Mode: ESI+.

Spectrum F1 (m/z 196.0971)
BIG PEAKS [above 25% of base peak]: m/z 196.0970 [C10H14NO3+ precursor]	96.0445 [C5H6NO+]
MID-SIZE PEAKS [5-25%]: m/z 89.0599 [C4H9O2+]	134.0966 [C9H12N+ loss of CH2O3]	140.0708 [C7H10NO2+ loss of C3H4O]	155.9746
SMALL PEAKS [below 5%]: m/z 178.0862 [C10H12NO2+ loss of H2O]	161.1075	172.9779	149.9618	73.0288 [C3H5O2+]	131.9511	133.0862	70.0655 [C4H8N+]	168.1021 [C9H14NO2+ loss of CO]	137.0600 [C8H9O2+ loss of C2H5NO]	59.0497 [C3H7O+]	152.0706 [C8H10NO2+ loss of C2H4O]	125.9643	150.0914 [C9H12NO+ loss of CH2O2]	69.0451	179.1067	126.9722	97.0479	72.0812	124.0760	132.9583	83.9299
Identity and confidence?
Composition C10H14NO3+; not identified further. Observed at 34 s.

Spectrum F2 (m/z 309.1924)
BIG PEAKS [above 25% of base peak]: m/z 309.1922 [C15H25N4O3+ precursor]	236.1285 [C13H18NO3+ loss of C2H7N3]
MID-SIZE PEAKS [5-25%]: m/z 72.0812 [C4H10N+]	235.1444 [C13H19N2O2+ loss of C2H6N2O]	165.0547 [C9H9O3+]	188.0707	292.1661 [C15H22N3O3+ loss of NH3]	129.1024 [C6H13N2O+]	100.1122 [C6H14N+]	253.1552 [C13H21N2O3+ loss of C2H4N2]	237.1317	114.1027 [C5H12N3+]	261.1241	178.0712	146.0604 [C9H8NO+]	88.0394 [C3H6NO2+]	132.0809 [C9H10N+]	115.0865 [C5H11N2O+]	126.0220	137.1074 [C8H13N2+]	164.0706 [C9H10NO2+]	264.1227	278.1502 [C14H20N3O3+ loss of CH5N]
SMALL PEAKS [below 5%]: m/z 122.0810 [C4H12NO3+]	84.0809 [C5H10N+]	128.1182 [C6H14N3+]	120.0808 [C8H10N+]	264.2072
What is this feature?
Formula only (level 4): C15H24N4O3, [M+H]+. Observed at 53 s.

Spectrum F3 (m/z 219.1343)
BIG PEAKS [above 25% of base peak]: m/z 90.0551 [C3H8NO2+]	60.0449 [C2H6NO+]	132.1021 [C6H14NO2+ loss of C3H5NO2]	202.1075 [C9H16NO4+ loss of NH3]	86.0966 [C5H12N+]
MID-SIZE PEAKS [5-25%]: m/z 184.0971 [C9H14NO3+ loss of H2O + NH3]	173.1287 [C8H17N2O2+ loss of CH2O2]	116.0344 [C4H6NO3+]	124.0759 [C7H10NO+ loss of C2H9NO3]	72.0448 [C3H6NO+]	85.0650 [C5H9O+]	98.0238 [C4H4NO2+]	219.1343 [C9H19N2O4+ precursor]	174.0552	176.1183	142.0865 [C7H12NO2+ loss of C2H7NO2]	103.0755 [C5H11O2+]
SMALL PEAKS [below 5%]: m/z 175.0869	95.0493 [C6H7O+]	95.0605 [C5H7N2+]	69.0703 [C5H9+]	166.0865	201.1233	67.0547
What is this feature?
C9H19N2O4+; most likely C9H18N2O4 as [M+H]+. No structure assigned. Observed at 33 s.
Structure candidates for C9H18N2O4 [M+H]+, most likely first: Pantothenamide, CC(C)(CO)C(O)C(=O)NCCC(N)=O, p=0.47; CC(C)(CN)C(O)C(=O)NCCC(=O)O, p=0.04; none of these, p=0.49

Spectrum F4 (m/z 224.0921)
BIG PEAKS [above 25% of base peak]: m/z 123.0442 [C7H7O2+]	165.0549 [C9H9O3+ loss of C2H5NO]
MID-SIZE PEAKS [5-25%]: m/z 120.0809 [C8H10N+]	60.0449 [C2H6NO+]	124.0476	93.0700 [C7H9+]	147.0442 [C9H7O2+ loss of C2H7NO2]	121.0650 [C8H9O+]
SMALL PEAKS [below 5%]: m/z 162.0552 [C9H8NO2+ loss of C2H6O2]	166.0582	58.0656	113.9639	141.9588	200.9726
Which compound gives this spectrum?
C11H14NO4+; most likely C11H13NO4 as [M+H]+. No structure assigned. Observed at 39 s.
Structure candidates for C11H13NO4 [M+H]+, most likely first: 3-acetamido-3-(4-hydroxyphenyl)propanoic acid, CC(=O)NC(CC(=O)O)c1ccc(O)cc1 (in silico), p=0.12; none of these, p=0.88

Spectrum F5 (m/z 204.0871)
BIG PEAKS [above 25% of base peak]: m/z 138.0552 [C7H8NO2+ loss of CH6O3]	100.0758 [C5H10NO+]	126.0552 [C6H8NO2+ loss of C2H6O3]	188.0919	60.0813 [C3H10N+]	146.0273	144.0658 [C6H10NO3+ loss of C2H4O2]	84.0446 [C4H6NO+]	85.0286 [C4H5O2+]	123.0793	128.0708 [C6H10NO2+ loss of C2H4O3]	72.0811 [C4H10N+]	116.0708 [C5H10NO2+ loss of C3H4O3]
MID-SIZE PEAKS [5-25%]: m/z 181.9797	100.0217	60.0449 [C2H6NO+]	170.0814	146.0814 [C6H12NO3+ loss of C2H2O2]	70.0655 [C4H8N+]	84.0810 [C5H10N+]	186.0762 [C8H12NO4+ loss of H2O]	168.0658 [C8H10NO3+ loss of 2 H2O]	90.9768	98.0602 [C5H8NO+]	187.1081	96.0445 [C5H6NO+]	199.9900	111.0442 [C6H7O2+ loss of C2H7NO3]
Annotation?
Composition C8H14NO5+; not identified further. Observed at 18 s.
Structure candidates, most likely first: N-acetylglucosamine, CC(=O)NC1C(O)OC(CO)C(O)C1O as [M+H-H2O]+, p=0.20; CC1=NC2C(O1)OC(CO)C(O)C2O as [M+H]+, p=0.06; CC(=O)NC1=CC(O)C(CO)OC1O as [M+H]+, p=0.06; 2-Acetamidoglucal, CC(=O)NC1=COC(CO)C(O)C1O as [M+H]+, p=0.05; N-Acetyl-glucopyranosylamine, CC(=O)NC1OC(CO)C(O)C(O)C1O as [M+H-H2O]+, p=0.04; none of these, p=0.59

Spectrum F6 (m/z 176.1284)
BIG PEAKS [above 25% of base peak]: m/z 176.1284 [C8H18NO3+ precursor]	116.0708 [C5H10NO2+ loss of C3H8O]	70.0655 [C4H8N+]	149.0124
MID-SIZE PEAKS [5-25%]: m/z 98.0602 [C5H8NO+ loss of C3H10O2]	159.0767	87.0442 [C4H7O2+ loss of C4H11NO]	130.1229 [C7H16NO+ loss of CH2O2]	60.0813 [C3H10N+]	117.0548 [C5H9O3+ loss of C3H9N]	113.0711	140.1072 [C8H14NO+ loss of 2 H2O]	158.0815	60.0562	131.0018	130.0865 [C6H12NO2+ loss of C2H6O]	112.0758 [C6H10NO+ loss of C2H8O2]	115.0868	140.0708	101.0599 [C5H9O2+ loss of C3H9NO]	72.0812 [C4H10N+]	130.0501	84.0810 [C5H10N+ loss of C3H8O3]	71.0496 [C4H7O+]	90.0551 [C3H8NO2+ loss of C5H10O]	58.0657 [C3H8N+]	85.0286 [C4H5O2+ loss of C4H13NO]
SMALL PEAKS [below 5%]: m/z 112.1122 [C7H14N+ loss of CH2O2 + H2O]
Which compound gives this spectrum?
C8H18NO3+; most likely C8H17NO3 as [M+H]+. No structure assigned. Observed at 17 s.

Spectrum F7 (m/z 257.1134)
BIG PEAKS [above 25% of base peak]: m/z 239.1029 [C11H15N2O4+ loss of H2O]	257.1136 [C11H17N2O5+ precursor]	149.0600 [C9H9O2+]	155.0817 [C7H11N2O2+]	86.0966 [C5H12N+]	149.0712 [C8H9N2O+]	203.0814 [C11H11N2O2+ loss of 3 H2O]	110.0603 [C6H8NO+]	70.0656 [C4H8N+]	239.1385	82.0654 [C5H8N+]
MID-SIZE PEAKS [5-25%]: m/z 197.0922 [C9H13N2O3+ loss of C2H4O2]	152.0708 [C8H10NO2+]	84.0810 [C5H10N+]	128.1072 [C7H14NO+]	221.0925 [C11H13N2O3+ loss of 2 H2O]	196.0968 [C10H14NO3+ loss of CH3NO2]	105.0337 [C7H5O+]	140.0708 [C7H10NO2+]	100.0758 [C5H10NO+]	138.0553 [C7H8NO2+]	241.1188	221.1287	163.0755 [C10H11O2+ loss of CH6N2O3]	165.1025 [C9H13N2O+ loss of C2H4O4]	104.1071 [C5H14NO+]	175.0867 [C10H11N2O+ loss of CH6O4]	137.0712 [C7H9N2O+]
What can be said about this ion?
C11H17N2O5+; most likely C11H16N2O5 as [M+H]+. No structure assigned. Observed at 33 s.
Structure candidates for C11H16N2O5 [M+H]+, most likely first: Cc1[nH]c(=O)c(C)nc1C1OC(CO)C(O)C1O, p=0.06; 1-(beta-Ribofuranosyl)-1,4-dihydronicotinamide, NC(=O)C1=CN(C2OC(CO)C(O)C2O)C=CC1, p=0.05; 6-(hydroxymethyl)-3-(pyridin-2-ylamino)oxane-2,4,5-triol, OCC1OC(O)C(Nc2ccccn2)C(O)C1O, p=0.05; none of these, p=0.84

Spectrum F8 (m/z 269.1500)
BIG PEAKS [above 25% of base peak]: m/z 269.1500 [C13H21N2O4+ precursor]
MID-SIZE PEAKS [5-25%]: m/z 169.0972 [C8H13N2O2+]	69.0451 [C3H5N2+]	179.1545 [C11H19N2+ loss of C2H2O4]	126.0221	101.0599 [C5H9O2+]	70.0656 [C4H8N+]	84.0810 [C5H10N+]	121.0650 [C8H9O+]
SMALL PEAKS [below 5%]: m/z 55.0548 [C4H7+]	211.0606	123.0920 [C7H11N2+]	223.1445 [C12H19N2O2+ loss of CH2O2]	125.0712 [C6H9N2O+]	87.0441 [C4H7O2+]	127.0390 [C6H7O3+]	155.0429	72.0812 [C4H10N+]	252.1349	252.0880	251.1392 [C13H19N2O3+ loss of H2O]	81.0337 [C5H5O+]	163.0757 [C10H11O2+]	83.0496 [C5H7O+]	120.0808 [C8H10N+]	199.1079 [C9H15N2O3+ loss of C4H6O]	172.0398	170.1013
Annotation?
Ion formula probably C13H21N2O4+. Observed at 33 s.

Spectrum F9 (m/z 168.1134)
BIG PEAKS [above 25% of base peak]: m/z 95.0605 [C5H7N2+ loss of C3H7NO]	168.1134 [C8H14N3O+ precursor]	112.0871 [C5H10N3+ loss of C3H4O]	109.0762 [C6H9N2+ loss of C2H5NO]	150.1028 [C8H12N3+ loss of H2O]	90.0915 [C4H12NO+ loss of C4H2N2]
MID-SIZE PEAKS [5-25%]: m/z 152.0708	126.0222	128.0194	126.1028	150.0552	72.0812 [C4H10N+ loss of C4H4N2O]	146.0300	96.0639
SMALL PEAKS [below 5%]: m/z 84.9599	109.0262
What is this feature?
[M+H]+ of C8H13N3O; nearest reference CCC(=O)NCCc1c[nH]cn1, or a close isomer. Observed at 16 s.

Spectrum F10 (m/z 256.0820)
BIG PEAKS [above 25% of base peak]: m/z 206.0450 [C10H8NO4+ loss of CH6O2]	149.0600 [C9H9O2+]	192.0657 [C10H10NO3+ loss of CH2O2 + H2O]	178.0500 [C9H8NO3+ loss of C2H6O3]	238.0713 [C11H12NO5+ loss of H2O]	164.0708 [C9H10NO2+ loss of C2H4O4]	162.0553 [C9H8NO2+ loss of C2H6O4]	160.0397 [C9H6NO2+ loss of C2H8O4]	224.0555 [C10H10NO5+ loss of CH4O]	134.0602 [C8H8NO+]	256.0820 [C11H14NO6+ precursor]	105.0337 [C7H5O+]
MID-SIZE PEAKS [5-25%]: m/z 98.0601 [C5H8NO+]	70.0655 [C4H8N+]	188.0344 [C10H6NO3+ loss of CH8O3]	220.0607 [C11H10NO4+ loss of 2 H2O]	163.0755 [C10H11O2+ loss of CH3NO4]	86.0966	211.1445	107.0493 [C7H7O+]	150.0552 [C8H8NO2+]	232.9232	132.0446 [C8H6NO+]	210.0762 [C10H12NO4+ loss of CH2O2]	140.1071 [C8H14NO+]	196.0604 [C9H10NO4+ loss of C2H4O2]	104.0495 [C7H6N+]	135.0440 [C8H7O2+]
Which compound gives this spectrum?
C11H14NO6+; most likely C11H13NO6 as [M+H]+. No structure assigned. Observed at 36 s.

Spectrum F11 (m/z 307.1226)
BIG PEAKS [above 25% of base peak]: m/z 164.0821 [C8H10N3O+]	122.0714 [C6H8N3+]	144.0480 [C6H10NOS+]
MID-SIZE PEAKS [5-25%]: m/z 165.0853	307.1225 [C14H19N4O2S+ precursor]
SMALL PEAKS [below 5%]: m/z 102.0915 [C5H12NO+]	84.0810
Which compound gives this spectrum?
C14H19N4O2S+; most likely C14H19N4O2S as [M]+. No structure assigned. Observed at 23 s.
Structure candidates for C14H19N4O2S [M]+, most likely first: CC(=O)Nc1nc(C)ncc1C[n+]1csc(CCO)c1C (in silico), p=0.20; CC(=O)OCCc1sc[n+](Cc2cnc(C)nc2N)c1C, p=0.09; CC(=O)Nc1ccc(C[n+]2csc(CCO)c2C)c(N)n1, p=0.03; none of these, p=0.68

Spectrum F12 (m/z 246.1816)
BIG PEAKS [above 25% of base peak]: m/z 86.0966 [C5H12N+]	72.0811 [C4H10N+]	158.0814 [C7H12NO3+ loss of C4H12N2]	84.0810 [C5H10N+]	70.0655 [C4H8N+]	130.0864 [C6H12NO2+]	230.1390	169.0973 [C8H13N2O2+ loss of C3H11NO]
MID-SIZE PEAKS [5-25%]: m/z 211.1080	229.1185	128.0707 [C6H10NO2+]	115.0868 [C5H11N2O+]	116.0708 [C5H10NO2+]	133.0609 [C4H9N2O3+]	84.0446 [C4H6NO+]	148.0606	246.1815 [C11H24N3O3+ precursor]	130.0500 [C5H8NO3+]	126.0552 [C6H8NO2+]	112.0758 [C6H10NO+]	110.0602 [C6H8NO+]	152.0708	229.1550 [C11H21N2O3+ loss of NH3]	138.0551	203.1503	157.0973 [C7H13N2O2+ loss of C4H11NO]	82.0654 [C5H8N+]	230.1026
Which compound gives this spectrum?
Composition C11H24N3O3+; not identified further. Observed at 19 s.

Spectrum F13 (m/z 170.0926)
BIG PEAKS [above 25% of base peak]: m/z 170.0926 [C7H12N3O2+ precursor]	100.0758 [C5H10NO+ loss of C2H2N2O]	142.0977 [C6H12N3O+ loss of CO]
MID-SIZE PEAKS [5-25%]: m/z 153.0661 [C7H9N2O2+ loss of NH3]	152.0708	84.0446 [C4H6NO+ loss of C3H6N2O]	110.0602 [C6H8NO+ loss of CH4N2O]	128.0708 [C6H10NO2+ loss of CH2N2]	124.0759	111.0443 [C6H7O2+ loss of CH5N3]
SMALL PEAKS [below 5%]: m/z 90.0915	96.0809 [C6H10N+ loss of CH2N2O2]	111.0554 [C5H7N2O+ loss of C2H5NO]	152.0817 [C7H10N3O+ loss of H2O]	70.0655 [C4H8N+]	126.0552 [C6H8NO2+ loss of CH4N2]	101.0792	82.0654 [C5H8N+ loss of C2H4N2O2]	83.0494 [C5H7O+ loss of C2H5N3O]	134.0602	109.0650	112.0759	125.0712	130.0501	123.0796	72.0812	81.0702	143.1009
Which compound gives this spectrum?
C7H12N3O2+; most likely C7H11N3O2 as [M+H]+. No structure assigned. Observed at 22 s.
Structure candidates for C7H11N3O2 [M+H]+, most likely first: 5-ethyl-2-imino-5-methyl-1,3-diazinane-4,6-dione, CCC1(C)C(=O)NC(=N)NC1=O, p=0.25; none of these, p=0.75

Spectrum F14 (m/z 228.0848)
BIG PEAKS [above 25% of base peak]: m/z 100.0758 [C5H10NO+]	112.0507	228.0854 [C8H15NNaO5+ precursor]
MID-SIZE PEAKS [5-25%]: m/z 84.0810 [C5H10N+]	70.0655 [C4H8N+]	188.1031	211.1080	140.1072	169.0974	142.0865 [C7H12NO2+ loss of CH3NaO3]	210.0751	184.0602	209.0924	209.1287	116.0708 [C5H10NO2+]	84.0446 [C4H6NO+]	86.0602 [C4H8NO+]	152.0709 [C8H10NO2+ loss of H5NaO3]	213.0983	164.0708	110.0603 [C6H8NO+]	126.0553 [C6H8NO2+]	82.0654 [C5H8N+]	123.0555	74.0240 [C2H4NO2+]	151.0869	128.0707 [C6H10NO2+]	114.0915 [C6H12NO+]
Annotation?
Composition C8H15NNaO5+; not identified further. This ion alone may not settle the call. Observed at 19 s.

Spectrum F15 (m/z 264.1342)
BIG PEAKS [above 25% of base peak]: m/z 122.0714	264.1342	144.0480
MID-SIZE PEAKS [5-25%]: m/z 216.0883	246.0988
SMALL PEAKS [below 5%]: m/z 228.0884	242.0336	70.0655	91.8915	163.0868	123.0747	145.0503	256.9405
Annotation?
No annotation. Observed at 44 s.

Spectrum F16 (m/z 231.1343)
BIG PEAKS [above 25% of base peak]: m/z 213.1237 [C10H17N2O3+ loss of H2O]	128.1072 [C7H14NO+]	189.1236 [C8H17N2O3+ loss of C2H2O]	231.1342 [C10H19N2O4+ precursor]	171.1130 [C8H15N2O2+ loss of C2H4O2]	72.0812 [C4H10N+]
MID-SIZE PEAKS [5-25%]: m/z 144.1023 [C7H14NO2+ loss of C3H5NO2]	70.0655 [C4H8N+]	86.0602 [C4H8NO+]	88.0759 [C4H10NO+]	128.0708 [C6H10NO2+]	84.0810 [C5H10N+]	172.0970 [C8H14NO3+ loss of C2H5NO]	86.0967 [C5H12N+]	170.0813 [C8H12NO3+ loss of C2H7NO]	142.1230 [C8H16NO+ loss of C2H3NO3]	112.0758 [C6H10NO+]	214.1075 [C10H16NO4+ loss of NH3]	186.0770 [C8H12NO4+ loss of C2H7N]	126.0915 [C7H12NO+]	154.0866 [C8H12NO2+ loss of C2H7NO2]	145.0610 [C5H9N2O3+ loss of C5H10O]	98.0602 [C5H8NO+]	212.0926	168.1023 [C9H14NO2+ loss of CH5NO2]	83.0494 [C5H7O+]	116.0709 [C5H10NO2+]	140.0709 [C7H10NO2+ loss of C3H9NO2]
Best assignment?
Composition C10H19N2O4+; not identified further. Observed at 25 s.

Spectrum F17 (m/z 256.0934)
BIG PEAKS [above 25% of base peak]: m/z 56.0500 [C3H6N+]	98.0602 [C5H8NO+]	149.0600 [C9H9O2+]	240.0328
MID-SIZE PEAKS [5-25%]: m/z 214.0824 [C8H12N3O4+ loss of C2H2O]	256.0970	160.0759	84.0809 [C5H10N+]	113.0348 [C4H5N2O2+]	105.0337 [C7H5O+]	174.0552	210.0877 [C9H12N3O3+ loss of CH2O2]	70.0656 [C4H8N+]	176.1183	126.0221	210.1129	168.0771 [C7H10N3O2+ loss of C3H4O3]	150.1028 [C8H12N3+]	238.0824 [C10H12N3O4+ loss of H2O]	152.0707 [C8H10NO2+]	133.0320	104.1071	126.0551 [C6H8NO2+]	130.0865 [C6H12NO2+]	197.0560 [C8H9N2O4+ loss of C2H5NO]	163.0755
SMALL PEAKS [below 5%]: m/z 72.0811 [C4H10N+]	192.1020
What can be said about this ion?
C10H14N3O5+ fits the precursor and fragments; [M+H]+ of C10H13N3O5. Structure not assigned. Observed at 28 s.

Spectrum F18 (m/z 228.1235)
BIG PEAKS [above 25% of base peak]: m/z 86.0966 [C5H12N+]	72.0811 [C4H10N+]	116.0708 [C5H10NO2+]	70.0655 [C4H8N+]
MID-SIZE PEAKS [5-25%]: m/z 211.1079	149.0599 [C9H9O2+ loss of C2H9NO2]	129.1024	184.0970 [C9H14NO3+ loss of C2H4O]	84.0809 [C5H10N+]	132.1022 [C6H14NO2+ loss of C5H4O2]	185.1649
SMALL PEAKS [below 5%]: m/z 212.0920 [C10H14NO4+ loss of CH4]	138.0914 [C8H12NO+ loss of C3H6O3]	84.9598	55.0548	117.0740
Best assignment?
Composition C11H18NO4+; not identified further. Observed at 51 s.

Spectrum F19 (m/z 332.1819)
BIG PEAKS [above 25% of base peak]: m/z 149.0600 [C9H9O2+]	125.0711 [C6H9N2O+]
MID-SIZE PEAKS [5-25%]: m/z 211.1079 [C10H15N2O3+]	150.0632	105.0336 [C7H5O+]	151.0868 [C8H11N2O+]
SMALL PEAKS [below 5%]: m/z 169.0974 [C8H13N2O2+]
Which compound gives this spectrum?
Composition C14H26N3O6+; not identified further. This ion alone may not settle the call. Observed at 23 s.

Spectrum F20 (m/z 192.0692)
BIG PEAKS [above 25% of base peak]: m/z 132.0480 [C5H10NOS+ loss of C2H4O2]	86.0602 [C4H8NO+]	133.0320 [C5H9O2S+ loss of C2H5NO]
MID-SIZE PEAKS [5-25%]: m/z 105.0007 [C3H5O2S+ loss of C4H9NO]	147.0635	55.0184 [C3H3O+]	174.0586 [C7H12NO2S+ loss of H2O]	146.0603	102.0374 [C4H8NS+ loss of C3H6O3]	115.0214 [C5H7OS+ loss of C2H7NO2]	133.0513
What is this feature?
Composition C7H14NO3S+; not identified further. Class: Carboxylic acids and derivatives. Observed at 48 s.

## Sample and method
Organism: Mus musculus
Instrument: Q Exactive
This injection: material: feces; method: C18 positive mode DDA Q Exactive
Dataset: Maternal Infant Mouse Antibiotics
Tags: antibiotics, milk
